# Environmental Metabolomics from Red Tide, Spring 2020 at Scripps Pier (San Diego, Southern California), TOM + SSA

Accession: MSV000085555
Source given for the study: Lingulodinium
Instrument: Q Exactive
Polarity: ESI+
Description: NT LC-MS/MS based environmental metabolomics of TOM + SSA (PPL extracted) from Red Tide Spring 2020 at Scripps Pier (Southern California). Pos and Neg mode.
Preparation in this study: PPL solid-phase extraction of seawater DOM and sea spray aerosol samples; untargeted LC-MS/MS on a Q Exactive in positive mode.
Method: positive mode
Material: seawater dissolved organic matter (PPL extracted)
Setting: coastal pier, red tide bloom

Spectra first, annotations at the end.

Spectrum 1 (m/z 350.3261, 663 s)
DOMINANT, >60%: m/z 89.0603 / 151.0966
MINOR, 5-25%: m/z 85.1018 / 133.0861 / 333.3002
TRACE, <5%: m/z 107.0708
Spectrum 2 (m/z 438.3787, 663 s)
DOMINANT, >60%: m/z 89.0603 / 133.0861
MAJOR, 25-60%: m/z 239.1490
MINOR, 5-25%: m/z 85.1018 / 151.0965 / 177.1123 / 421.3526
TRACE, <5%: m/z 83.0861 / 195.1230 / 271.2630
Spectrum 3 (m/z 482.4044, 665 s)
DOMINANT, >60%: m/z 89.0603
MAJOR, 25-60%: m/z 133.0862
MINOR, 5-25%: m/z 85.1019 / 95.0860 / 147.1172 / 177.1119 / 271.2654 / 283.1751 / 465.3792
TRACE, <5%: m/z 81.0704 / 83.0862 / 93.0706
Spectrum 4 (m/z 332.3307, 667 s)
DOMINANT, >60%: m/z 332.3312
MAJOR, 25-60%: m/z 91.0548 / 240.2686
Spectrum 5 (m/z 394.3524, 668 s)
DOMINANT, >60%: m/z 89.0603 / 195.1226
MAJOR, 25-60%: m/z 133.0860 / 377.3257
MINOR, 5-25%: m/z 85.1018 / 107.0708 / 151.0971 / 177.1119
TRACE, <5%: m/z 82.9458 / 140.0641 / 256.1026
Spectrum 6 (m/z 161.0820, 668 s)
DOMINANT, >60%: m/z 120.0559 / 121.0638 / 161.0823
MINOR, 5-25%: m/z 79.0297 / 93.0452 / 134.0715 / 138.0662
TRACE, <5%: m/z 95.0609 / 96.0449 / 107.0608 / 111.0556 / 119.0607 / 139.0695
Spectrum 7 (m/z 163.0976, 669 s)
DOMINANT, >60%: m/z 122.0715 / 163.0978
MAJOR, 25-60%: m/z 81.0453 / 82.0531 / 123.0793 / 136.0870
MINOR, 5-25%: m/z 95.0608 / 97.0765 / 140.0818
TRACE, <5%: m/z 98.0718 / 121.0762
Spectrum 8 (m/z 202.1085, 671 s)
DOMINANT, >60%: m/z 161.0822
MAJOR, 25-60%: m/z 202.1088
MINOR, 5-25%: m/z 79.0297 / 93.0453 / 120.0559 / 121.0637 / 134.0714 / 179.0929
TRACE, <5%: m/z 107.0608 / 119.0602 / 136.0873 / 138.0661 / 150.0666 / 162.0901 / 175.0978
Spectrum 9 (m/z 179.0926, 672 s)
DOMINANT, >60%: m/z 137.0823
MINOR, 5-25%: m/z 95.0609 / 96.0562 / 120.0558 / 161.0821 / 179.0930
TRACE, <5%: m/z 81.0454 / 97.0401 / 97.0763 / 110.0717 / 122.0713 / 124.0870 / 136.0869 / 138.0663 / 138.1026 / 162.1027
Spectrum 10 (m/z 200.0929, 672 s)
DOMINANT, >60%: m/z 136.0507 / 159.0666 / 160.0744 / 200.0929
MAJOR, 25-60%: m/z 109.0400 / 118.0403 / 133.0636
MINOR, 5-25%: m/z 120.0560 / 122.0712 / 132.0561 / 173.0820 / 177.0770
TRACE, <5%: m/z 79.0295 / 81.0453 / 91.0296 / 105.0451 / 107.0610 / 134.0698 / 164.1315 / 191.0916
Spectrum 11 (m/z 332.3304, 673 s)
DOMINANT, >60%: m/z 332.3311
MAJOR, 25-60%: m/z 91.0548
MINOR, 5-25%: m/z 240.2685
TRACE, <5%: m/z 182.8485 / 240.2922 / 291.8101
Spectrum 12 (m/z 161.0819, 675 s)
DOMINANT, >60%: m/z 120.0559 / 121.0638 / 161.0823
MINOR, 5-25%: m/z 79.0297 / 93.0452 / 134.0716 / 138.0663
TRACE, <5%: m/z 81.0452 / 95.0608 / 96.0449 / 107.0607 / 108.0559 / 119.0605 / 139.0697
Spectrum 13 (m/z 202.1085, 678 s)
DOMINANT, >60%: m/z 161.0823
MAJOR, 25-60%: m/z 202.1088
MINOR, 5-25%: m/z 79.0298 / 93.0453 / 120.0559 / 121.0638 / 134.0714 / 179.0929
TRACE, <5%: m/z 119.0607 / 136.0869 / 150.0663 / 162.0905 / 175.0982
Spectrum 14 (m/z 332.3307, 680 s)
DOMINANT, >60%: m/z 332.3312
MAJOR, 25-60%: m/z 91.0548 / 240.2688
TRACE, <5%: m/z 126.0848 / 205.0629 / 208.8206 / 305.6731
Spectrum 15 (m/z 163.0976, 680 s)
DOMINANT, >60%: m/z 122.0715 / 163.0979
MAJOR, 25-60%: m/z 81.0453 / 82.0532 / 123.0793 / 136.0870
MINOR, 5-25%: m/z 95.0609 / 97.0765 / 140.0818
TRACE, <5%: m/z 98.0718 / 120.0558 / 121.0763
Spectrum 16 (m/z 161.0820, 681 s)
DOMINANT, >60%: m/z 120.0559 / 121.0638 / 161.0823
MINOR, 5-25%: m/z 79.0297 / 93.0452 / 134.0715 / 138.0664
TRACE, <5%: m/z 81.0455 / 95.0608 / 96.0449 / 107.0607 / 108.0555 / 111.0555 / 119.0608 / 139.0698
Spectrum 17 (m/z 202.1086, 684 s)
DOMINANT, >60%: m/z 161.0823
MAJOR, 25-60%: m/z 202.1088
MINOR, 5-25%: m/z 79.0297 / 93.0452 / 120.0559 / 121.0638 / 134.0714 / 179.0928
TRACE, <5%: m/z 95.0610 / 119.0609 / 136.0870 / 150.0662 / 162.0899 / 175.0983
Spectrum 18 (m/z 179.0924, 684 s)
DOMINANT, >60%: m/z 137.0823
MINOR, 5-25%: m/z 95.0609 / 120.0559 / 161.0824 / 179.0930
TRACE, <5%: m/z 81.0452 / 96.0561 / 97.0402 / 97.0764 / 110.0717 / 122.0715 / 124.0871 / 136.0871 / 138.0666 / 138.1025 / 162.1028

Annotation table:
1 (350.3261): C19H44NO4+; most likely C19H40O4 as [M+NH4]+. No structure assigned.
Fragment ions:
333.3002 C19H41O4+ (NH3 lost)
151.0966 C6H15O4+ (C13H29N lost)
107.0708 C4H11O3+
85.1018 C6H13+
Ranked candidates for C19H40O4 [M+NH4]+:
2-[2-(2-tridecoxyethoxy)ethoxy]ethanol, CCCCCCCCCCCCCOCCOCCOCCO (0.50)
2-[2-(2-tridecan-2-yloxyethoxy)ethoxy]ethanol, CCCCCCCCCCCC(C)OCCOCCOCCO (0.09)
other (0.41)
2 (438.3787): C23H52NO6+; most likely C23H48O6 as [M+NH4]+. No structure assigned.
Fragment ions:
421.3526 C23H49O6+ (NH3 lost)
239.1490 C10H23O6+ (C13H29N lost)
151.0965 C6H15O4+
85.1018 C6H13+
Ranked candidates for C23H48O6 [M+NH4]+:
2-[2-[2-[2-(2-tridecoxyethoxy)ethoxy]ethoxy]ethoxy]ethanol, CCCCCCCCCCCCCOCCOCCOCCOCCOCCO (0.30)
other (0.70)
3 (482.4044): C25H56NO7+; most likely C25H52O7 as [M+NH4]+. No structure assigned. Likely class: Organooxygen compounds.
Fragment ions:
465.3792 C25H53O7+ (NH3 lost)
283.1751 C12H27O7+ (C13H29N lost)
147.1172 C11H15+
95.0860 C7H11+
93.0706 C7H9+
85.1019 C6H13+
83.0862 C6H11+
81.0704 C6H9+
Ranked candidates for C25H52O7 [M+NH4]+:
CCCCCCCCCCCCCOCCOCCOCCOCCOCCOCCO (0.28)
CCCCCCCCCCCC(C)OCCOCCOCCOCCOCCOCCO (in silico) (0.06)
other (0.66)
4 (332.3307): Benzyl-dimethyl-tetradecylammonium, CCCCCCCCCCCCCC[N+](C)(C)Cc1ccccc1 or a close isomer (C23H42N, [M]+). Likely class: Benzene and substituted derivatives.
Fragment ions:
332.3312 C23H42N+ precursor
240.2686 C16H34N+ (C7H8 lost)
91.0548 C7H7+
Ranked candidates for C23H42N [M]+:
Benzyl-dimethyl-tetradecylammonium, CCCCCCCCCCCCCC[N+](C)(C)Cc1ccccc1 (0.48)
other (0.52)
5 (394.3524): C21H48NO5+; most likely C21H44O5 as [M+NH4]+. No structure assigned. Likely class: Organooxygen compounds.
Fragment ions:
377.3257 C21H45O5+ (NH3 lost)
195.1226 C8H19O5+ (C13H29N lost)
151.0971 C6H15O4+
107.0708 C4H11O3+
85.1018 C6H13+
Ranked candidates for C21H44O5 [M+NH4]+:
2-[2-[2-(2-tridecoxyethoxy)ethoxy]ethoxy]ethanol, CCCCCCCCCCCCCOCCOCCOCCOCCO (0.13)
2-[2-[2-(2-tridecan-7-yloxyethoxy)ethoxy]ethoxy]ethanol, CCCCCCC(CCCCCC)OCCOCCOCCOCCO (0.06)
CCCCCCCCCCCC(C)OCCOCCOCCOCCO (in silico) (0.04)
other (0.77)
6 (161.0820): Composition C8H9N4+; not identified further.
Fragment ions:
161.0823 C8H9N4+ precursor
134.0715 C7H8N3+ (HCN lost)
121.0638 C6H7N3+•
120.0559 C6H6N3+ (C2H3N lost)
119.0607 C7H7N2+ (CH2N2 lost)
107.0608 C6H7N2+ (C2H2N2 lost)
93.0452 C5H5N2+ (C3H4N2 lost)
79.0297 C4H3N2+ (C4H6N2 lost)
7 (163.0976): Composition C8H11N4+; not identified further.
Fragment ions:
163.0978 C8H11N4+ precursor
136.0870 C7H10N3+ (HCN lost)
123.0793 C6H9N3+•
122.0715 C6H8N3+ (C2H3N lost)
97.0765 C5H9N2+ (C3H2N2 lost)
95.0608 C5H7N2+ (C3H4N2 lost)
81.0453 C4H5N2+ (C4H6N2 lost)
8 (202.1085): Composition C10H12N5+; not identified further.
Fragment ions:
202.1088 C10H12N5+ precursor
161.0822 C8H9N4+ (C2H3N lost)
134.0714 C7H8N3+ (C3H4N2 lost)
120.0559 C6H6N3+ (C4H6N2 lost)
93.0453 C5H5N2+ (C5H7N3 lost)
79.0297 C4H3N2+ (C6H9N3 lost)
9 (179.0926): Composition C8H11N4O+; not identified further.
Fragment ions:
179.0930 C8H11N4O+ precursor
161.0821 C8H9N4+ (H2O lost)
137.0823 C6H9N4+ (C2H2O lost)
120.0558 C6H6N3+ (C2H5NO lost)
110.0717 C5H8N3+ (C3H3NO lost)
96.0562 C4H6N3+ (C4H5NO lost)
95.0609 C5H7N2+ (C3H4N2O lost)
10 (200.0929): Composition C10H10N5+; not identified further.
Fragment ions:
200.0929 C10H10N5+ precursor
173.0820 C9H9N4+ (HCN lost)
160.0744 C8H8N4+•
159.0666 C8H7N4+ (C2H3N lost)
133.0636 C7H7N3+•
132.0561 C7H6N3+ (C3H4N2 lost)
122.0712 C6H8N3+ (C4H2N2 lost)
120.0560 C6H6N3+ (C4H4N2 lost)
118.0403 C6H4N3+ (C4H6N2 lost)
105.0451 C6H5N2+ (C4H5N3 lost)
81.0453 C4H5N2+ (C6H5N3 lost)
11 (332.3304): Benzyl-dimethyl-tetradecylammonium, CCCCCCCCCCCCCC[N+](C)(C)Cc1ccccc1 or a close isomer (C23H42N, [M]+). Likely class: Benzene and substituted derivatives.
Fragment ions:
332.3311 C23H42N+ precursor
240.2685 C16H34N+ (C7H8 lost)
91.0548 C7H7+
Ranked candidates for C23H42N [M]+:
Benzyl-dimethyl-tetradecylammonium, CCCCCCCCCCCCCC[N+](C)(C)Cc1ccccc1 (0.97)
other (0.03)
12 (161.0819): Composition C8H9N4+; not identified further.
Fragment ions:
161.0823 C8H9N4+ precursor
134.0716 C7H8N3+ (HCN lost)
121.0638 C6H7N3+•
120.0559 C6H6N3+ (C2H3N lost)
107.0607 C6H7N2+ (C2H2N2 lost)
93.0452 C5H5N2+ (C3H4N2 lost)
79.0297 C4H3N2+ (C4H6N2 lost)
13 (202.1085): Composition C10H12N5+; not identified further.
Fragment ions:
202.1088 C10H12N5+ precursor
161.0823 C8H9N4+ (C2H3N lost)
134.0714 C7H8N3+ (C3H4N2 lost)
120.0559 C6H6N3+ (C4H6N2 lost)
93.0453 C5H5N2+ (C5H7N3 lost)
79.0298 C4H3N2+ (C6H9N3 lost)
14 (332.3307): Composition C23H42N+; not identified further.
Fragment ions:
332.3312 C23H42N+ precursor
240.2688 C16H34N+ (C7H8 lost)
91.0548 C7H7+
15 (163.0976): Composition C8H11N4+; not identified further.
Fragment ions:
163.0979 C8H11N4+ precursor
136.0870 C7H10N3+ (HCN lost)
123.0793 C6H9N3+•
122.0715 C6H8N3+ (C2H3N lost)
121.0763 C7H9N2+ (CH2N2 lost)
97.0765 C5H9N2+ (C3H2N2 lost)
95.0609 C5H7N2+ (C3H4N2 lost)
81.0453 C4H5N2+ (C4H6N2 lost)
16 (161.0820): Composition C8H9N4+; not identified further.
Fragment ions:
161.0823 C8H9N4+ precursor
134.0715 C7H8N3+ (HCN lost)
121.0638 C6H7N3+•
120.0559 C6H6N3+ (C2H3N lost)
107.0607 C6H7N2+ (C2H2N2 lost)
93.0452 C5H5N2+ (C3H4N2 lost)
79.0297 C4H3N2+ (C4H6N2 lost)
17 (202.1086): Composition C10H12N5+; not identified further.
Fragment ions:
202.1088 C10H12N5+ precursor
175.0983 C9H11N4+ (HCN lost)
161.0823 C8H9N4+ (C2H3N lost)
134.0714 C7H8N3+ (C3H4N2 lost)
120.0559 C6H6N3+ (C4H6N2 lost)
93.0452 C5H5N2+ (C5H7N3 lost)
79.0297 C4H3N2+ (C6H9N3 lost)
18 (179.0924): Composition C8H11N4O+; not identified further.
Fragment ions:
179.0930 C8H11N4O+ precursor
161.0824 C8H9N4+ (H2O lost)
138.0666 C6H8N3O+ (C2H3N lost)
137.0823 C6H9N4+ (C2H2O lost)
120.0559 C6H6N3+ (C2H5NO lost)
96.0561 C4H6N3+ (C4H5NO lost)
95.0609 C5H7N2+ (C3H4N2O lost)
81.0452 C4H5N2+ (C4H6N2O lost)
